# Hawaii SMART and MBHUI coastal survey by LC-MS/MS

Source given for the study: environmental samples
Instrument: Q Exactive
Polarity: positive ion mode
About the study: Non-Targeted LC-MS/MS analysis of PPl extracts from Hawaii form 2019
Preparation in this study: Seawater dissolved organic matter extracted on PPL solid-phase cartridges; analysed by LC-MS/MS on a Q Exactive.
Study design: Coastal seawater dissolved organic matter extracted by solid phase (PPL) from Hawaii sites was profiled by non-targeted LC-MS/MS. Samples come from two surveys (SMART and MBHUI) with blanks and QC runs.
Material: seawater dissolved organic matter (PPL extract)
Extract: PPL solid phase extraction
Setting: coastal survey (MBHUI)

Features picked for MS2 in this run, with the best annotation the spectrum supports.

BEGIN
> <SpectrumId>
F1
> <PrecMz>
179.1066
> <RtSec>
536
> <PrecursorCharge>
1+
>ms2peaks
(79.0549, 9) = C6H7+ loss of C5H8O2; (81.0706, 3) = C6H9+ loss of C5H6O2; (91.0547, 2) = C7H7+ loss of C4H8O2; (93.0706, 2) = C7H9+ loss of C4H6O2; (95.0496, 2) = C6H7O+ loss of C5H8O; (95.0861, 5) = C7H11+ loss of C4H4O2; (105.0702, 5) = C8H9+ loss of C3H6O2; (107.0857, 2) = C8H11+ loss of C3H4O2;
(109.0651, 2) = C7H9O+ loss of C4H6O; (109.1012, 3) = C8H13+ loss of C3H2O2; (119.0857, 5) = C9H11+ loss of C2H4O2; (121.1015, 4) = C9H13+ loss of C2H2O2; (123.0443, 36) = C7H7O2+ loss of C4H8; (123.0803, 3) = C8H11O+ loss of C3H4O; (133.1012, 6) = C10H13+ loss of CH2O2; (137.0960, 4) = C9H13O+ loss of C2H2O;
(151.0283, 5); (151.0754, 2) = C9H11O2+ loss of C2H4; (161.0596, 2); (161.0962, 12) = C11H13O+ loss of H2O; (161.1324, 5); (179.1066, 100) = C11H15O2+ precursor
END
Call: C11H15O2+; most likely C11H14O2 as [M+H]+. No structure assigned. Confidence 0.95.

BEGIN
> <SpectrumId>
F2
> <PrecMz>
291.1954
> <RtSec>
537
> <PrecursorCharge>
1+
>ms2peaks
(79.0549, 19) = C6H7+; (81.0704, 19) = C6H9+; (93.0703, 23) = C7H9+ loss of C11H18O3; (95.0860, 20) = C7H11+ loss of C11H16O3; (107.0859, 23) = C8H11+ loss of C10H16O3; (119.0857, 24) = C9H11+ loss of C9H16O3; (121.1014, 32) = C9H13+ loss of C9H14O3; (133.1013, 19) = C10H13+ loss of C8H14O3;
(149.0962, 19) = C10H13O+ loss of C8H14O2; (157.1013, 20) = C12H13+ loss of C6H14O3; (159.1170, 21) = C12H15+ loss of C6H12O3; (175.1120, 21) = C12H15O+ loss of C6H12O2; (185.1327, 25) = C14H17+ loss of C4H10O3; (213.1274, 68) = C15H17O+ loss of C3H10O2; (231.1380, 19) = C15H19O2+ loss of C3H8O; (231.1739, 20);
(243.2517, 22); (245.1542, 20) = C16H21O2+ loss of C2H6O; (255.1745, 21) = C18H23O+ loss of 2 H2O; (273.1494, 29); (273.1851, 78) = C18H25O2+ loss of H2O; (291.1954, 100) = C18H27O3+ precursor
END
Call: The ion is C18H27O3+. Confidence 1.00.

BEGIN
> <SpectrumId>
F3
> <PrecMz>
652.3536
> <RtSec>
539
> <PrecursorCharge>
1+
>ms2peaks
(83.0497, 13) = C5H7O+; (85.0293, 3); (95.0858, 4) = C7H11+; (101.0602, 17) = C5H9O2+; (111.0444, 55) = C6H7O2+; (123.0807, 3); (129.0548, 24) = C6H9O3+; (147.0653, 6) = C6H11O4+;
(169.0859, 22) = C9H13O3+; (187.0965, 71) = C9H15O4+; (227.1276, 22) = C12H19O4+; (245.1384, 100) = C12H21O5+; (373.1859, 26) = C18H29O8+; (431.2274, 22); (559.2753, 11) = C27H43O12+ loss of C3H11NO2; (617.3178, 16) = C30H49O13+ loss of H2O + NH3
END
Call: C30H54NO14+; most likely C30H50O14 as [M+NH4]+. No structure assigned. Likely class: Carboxylic acids and derivatives. Confidence 0.92.

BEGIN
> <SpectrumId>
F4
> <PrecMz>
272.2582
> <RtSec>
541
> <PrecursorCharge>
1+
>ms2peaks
(81.0704, 2) = C6H9+ loss of C10H25NO2; (83.0861, 1) = C6H11+ loss of C10H23NO2; (85.1015, 2) = C6H13+ loss of C10H21NO2; (95.0860, 4) = C7H11+ loss of C9H23NO2; (97.1017, 1) = C7H13+ loss of C9H21NO2; (100.0762, 2) = C5H10NO+ loss of C11H24O; (104.0710, 22) = C4H10NO2+ loss of C12H24; (107.0859, 1) = C8H11+ loss of C8H23NO2;
(109.1014, 4) = C8H13+ loss of C8H21NO2; (121.1015, 2) = C9H13+ loss of C7H21NO2; (135.1171, 2) = C10H15+ loss of C6H19NO2; (138.1279, 1) = C9H16N+ loss of C7H18O2; (152.1433, 2); (166.1591, 1); (191.1791, 2) = C14H23+ loss of C2H11NO2; (208.2059, 5) = C14H26N+ loss of C2H8O2;
(226.2171, 1) = C14H28NO+ loss of C2H6O; (236.2001, 2); (237.1851, 1); (254.2119, 22); (254.2481, 10) = C16H32NO+ loss of H2O; (272.2589, 100) = C16H34NO2+ precursor
END
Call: The ion is C16H34NO2+. Confidence 0.98.

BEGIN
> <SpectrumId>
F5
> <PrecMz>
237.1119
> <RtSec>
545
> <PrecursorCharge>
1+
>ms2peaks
(81.0705, 20) = C6H9+ loss of C7H8O4; (93.0704, 25) = C7H9+ loss of C6H8O4; (95.0860, 28) = C7H11+ loss of C6H6O4; (107.0860, 30) = C8H11+ loss of C5H6O4; (109.1014, 22) = C8H13+ loss of C5H4O4; (111.0444, 22) = C6H7O2+ loss of C7H10O2; (119.0859, 19) = C9H11+ loss of C4H6O4; (121.1013, 32) = C9H13+ loss of C4H4O4;
(135.1169, 23) = C10H15+ loss of C3H2O4; (137.0960, 19) = C9H13O+ loss of C4H4O3; (153.0545, 21) = C8H9O3+ loss of C5H8O; (159.1168, 30) = C12H15+ loss of CH2O4; (161.1325, 20); (163.0578, 18); (165.1274, 18) = C11H17O+ loss of C2O3; (177.0735, 24);
(177.1273, 68); (191.1070, 19) = C12H15O2+ loss of CH2O2; (201.1640, 25); (209.1170, 100) = C12H17O3+ loss of CO; (219.1387, 18); (219.1742, 38)
END
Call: The ion is C13H17O4+. Confidence 0.99.

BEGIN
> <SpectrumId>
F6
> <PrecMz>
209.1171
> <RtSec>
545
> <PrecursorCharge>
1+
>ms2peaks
(93.0703, 28) = C7H9+ loss of C5H8O3; (95.0859, 26) = C7H11+ loss of C5H6O3; (107.0859, 43) = C8H11+ loss of C4H6O3; (111.0443, 22) = C6H7O2+ loss of C6H10O; (121.1013, 35) = C9H13+ loss of C3H4O3; (125.0596, 18) = C7H9O2+ loss of C5H8O; (125.0961, 20) = C8H13O+ loss of C4H4O2; (131.0859, 18) = C10H11+ loss of C2H6O3;
(133.1012, 18) = C10H13+ loss of C2H4O3; (135.1169, 22) = C10H15+ loss of C2H2O3; (139.0755, 22) = C8H11O2+ loss of C4H6O; (149.0960, 32) = C10H13O+ loss of C2H4O2; (149.1322, 23); (151.1118, 23) = C10H15O+ loss of C2H2O2; (153.0546, 24) = C8H9O3+ loss of C4H8; (153.0699, 28);
(153.0907, 39) = C9H13O2+ loss of C3H4O; (163.1119, 19) = C11H15O+ loss of CH2O2; (173.1324, 24); (181.1221, 29) = C11H17O2+ loss of CO; (191.1064, 25) = C12H15O2+ loss of H2O; (209.1171, 100) = C12H17O3+ precursor
END
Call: The ion is C12H17O3+. Confidence 0.99. Co-elutes with F5, which gives this ion as a fragment: possibly formed in the source.

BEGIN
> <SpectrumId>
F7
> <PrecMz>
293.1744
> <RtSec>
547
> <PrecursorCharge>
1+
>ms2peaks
(81.0704, 10) = C6H9+; (93.0703, 10) = C7H9+; (95.0860, 10) = C7H11+ loss of C10H14O4; (105.0700, 10) = C8H9+ loss of C9H16O4; (107.0859, 11) = C8H11+ loss of C9H14O4; (109.1015, 10) = C8H13+ loss of C9H12O4; (111.0445, 9) = C6H7O2+ loss of C11H18O2; (119.0856, 11) = C9H11+ loss of C8H14O4;
(121.1013, 11) = C9H13+ loss of C8H12O4; (133.1014, 10) = C10H13+ loss of C7H12O4; (149.0961, 12) = C10H13O+ loss of C7H12O3; (153.0547, 18) = C8H9O3+ loss of C9H16O; (159.1169, 9) = C12H15+ loss of C5H10O4; (181.0495, 32) = C9H9O4+ loss of C8H16; (191.1068, 30) = C12H15O2+ loss of C5H10O2; (209.1172, 69) = C12H17O3+ loss of C5H8O;
(219.1017, 14) = C13H15O3+ loss of C4H10O; (237.1120, 100) = C13H17O4+ loss of C4H8; (247.1686, 9); (275.1643, 17) = C17H23O3+ loss of H2O; (275.2002, 16); (293.1739, 22) = C17H25O4+ precursor
END
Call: The ion is C17H25O4+. Confidence 1.00.

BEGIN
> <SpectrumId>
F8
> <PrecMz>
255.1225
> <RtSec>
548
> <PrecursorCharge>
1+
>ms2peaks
(81.0705, 5) = C6H9+ loss of C7H10O5; (93.0704, 4) = C7H9+ loss of C6H10O5; (95.0861, 8) = C7H11+ loss of C6H8O5; (98.9846, 43); (107.0859, 9) = C8H11+ loss of C5H8O5; (109.1016, 11) = C8H13+ loss of C5H6O5; (111.0444, 9) = C6H7O2+ loss of C7H12O3; (121.1014, 9) = C9H13+ loss of C4H6O5;
(135.1171, 5) = C10H15+ loss of C3H4O5; (153.0546, 13) = C8H9O3+ loss of C5H10O2; (161.1325, 4); (177.1640, 4); (179.1434, 4); (181.0858, 7) = C10H13O3+ loss of C3H6O2; (181.1222, 6) = C11H17O2+ loss of C2H2O3; (191.1067, 9) = C12H15O2+ loss of CH2O2 + H2O;
(191.1797, 8); (199.0965, 10) = C10H15O4+ loss of C3H4O; (209.1171, 100) = C12H17O3+ loss of CH2O2; (219.1743, 7); (237.1113, 28); (237.1849, 15)
END
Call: C13H19O5+; most likely C13H18O5 as [M+H]+. No structure assigned. Confidence 0.97.
